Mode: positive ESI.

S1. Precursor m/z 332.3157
332.315:100[precursor] 314.305:2[C19H40NO2+ (H2O lost)] 284.295:11[C18H38NO+ (CH4O2 lost)] 240.269:1[C16H34N+ (C3H8O3 lost)] 122.081:14[C4H12NO3+] 118.086:1[C5H12NO2+]
Annotation: Ion formula probably C19H42NO3+. Elutes at 24.3 min.

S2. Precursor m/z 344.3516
344.351:71[precursor] 298.274:5 288.289:100[C17H38NO2+ (C4H8 lost)] 283.263:8 270.279:14[C17H36NO+ (C4H10O lost)] 134.081:3 106.086:8
Annotation: Composition C21H46NO2+; not identified further. Elutes at 23.8 min.

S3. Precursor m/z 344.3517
344.352:100[precursor] 288.290:86[C17H38NO2+ (C4H8 lost)] 270.279:12[C17H36NO+ (C4H10O lost)] 106.086:2
Annotation: Composition C21H46NO2+; not identified further. Elutes at 22.7 min.

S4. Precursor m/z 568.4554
568.457:100[precursor] 520.435:3[C32H58NO4+ (CH4O2 lost)] 358.222:9[C18H32NO6+] 332.315:2[C19H42NO3+] 281.174:21[C16H25O4+] 195.138:40[C12H19O2+] 167.107:4[C10H15O2+] 151.148:2[C11H19+] 149.132:2[C11H17+] 139.075:2[C8H11O2+] 133.086:2 115.075:3[C6H11O2+] 109.101:2[C8H13+] 104.071:2[C4H10NO2+]
Annotation: Ion formula probably C33H62NO6+. Elutes at 24.0 min.

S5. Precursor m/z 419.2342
403.225:5 401.273:3 391.232:3 383.291:6 363.172:100[C20H28O4P+ (C4H8 lost)] 349.190:3 345.161:5[C20H26O3P+ (C4H10O lost)] 307.109:89[C16H20O4P+ (C8H16 lost)] 251.047:31[C12H12O4P+ (C12H24 lost)] 135.080:16[C9H11O+] 129.090:6 123.117:3 109.101:4 107.085:3
Annotation: Likely formula C24H35O4P ([M+H]+, ion C24H36O4P+). Class: Organic phosphoric acids and derivatives. Elutes at 22.8 min.

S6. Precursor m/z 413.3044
413.303:68[precursor] 357.242:100[C23H33O3+ (C4H8 lost)] 339.231:4 329.246:3 301.179:36[C19H25O3+ (C8H16 lost)] 283.169:4 273.185:3 271.169:5[C18H23O2+ (C9H18O lost)] 245.153:24[C16H21O2+ (C11H20O lost)] 167.143:50[C11H19O+]
Annotation: Formula only (level 4): ion C27H41O3+; adduct uncertain. Elutes at 23.5 min.

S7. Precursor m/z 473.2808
473.281:9[precursor] 417.218:100[C24H34O4P+ (C4H8 lost)] 375.171:3 363.171:5[C20H28O4P+ (C8H14 lost)] 361.156:69[C20H26O4P+ (C8H16 lost)] 319.109:6[C17H20O4P+ (C11H22 lost)] 307.109:3 305.093:13[C16H18O4P+ (C12H24 lost)] 263.046:2
Annotation: Likely formula C28H41O4P ([M+H]+, ion C28H42O4P+). Class: Organic phosphoric acids and derivatives. Elutes at 23.8 min.
Chance of each structure for C28H41O4P [M+H]+: 0.49 CC(C)(C)c1cc2c(c(C(C)(C)C)c1)OP(=O)(O)Oc1c-2cc(C(C)(C)C)cc1C(C)(C)C | 0.03 CCCc1cc2c(c(C(C)(C)C)c1)OP(=O)(O)Oc1c(cc(CCC)cc1C(C)(C)C)CC2 | 0.48 none of these

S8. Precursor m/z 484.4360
484.435:100[precursor] 466.426:2 288.290:62[C17H38NO2+ (C12H20O2 lost)] 270.279:63[C17H36NO+] 197.153:3[C12H21O2+] 197.096:2 141.091:5[C8H13O2+] 123.080:1
Annotation: Ion formula probably C29H58NO4+. Elutes at 24.4 min.

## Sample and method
Species: Homo sapiens
Acquired on: LTQ Orbitrap Velos
Preparation in this study: Lipids extracted from infected cells; LC-MS on LTQ Orbitrap Velos in positive ionization mode.
Strain: 2B4
Material: cells
Dose: MOI 5
Treatment: icSARS-CoV delta ORF6 mutant infection
Method: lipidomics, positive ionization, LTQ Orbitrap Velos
Time: 12 h post-infection
Dataset: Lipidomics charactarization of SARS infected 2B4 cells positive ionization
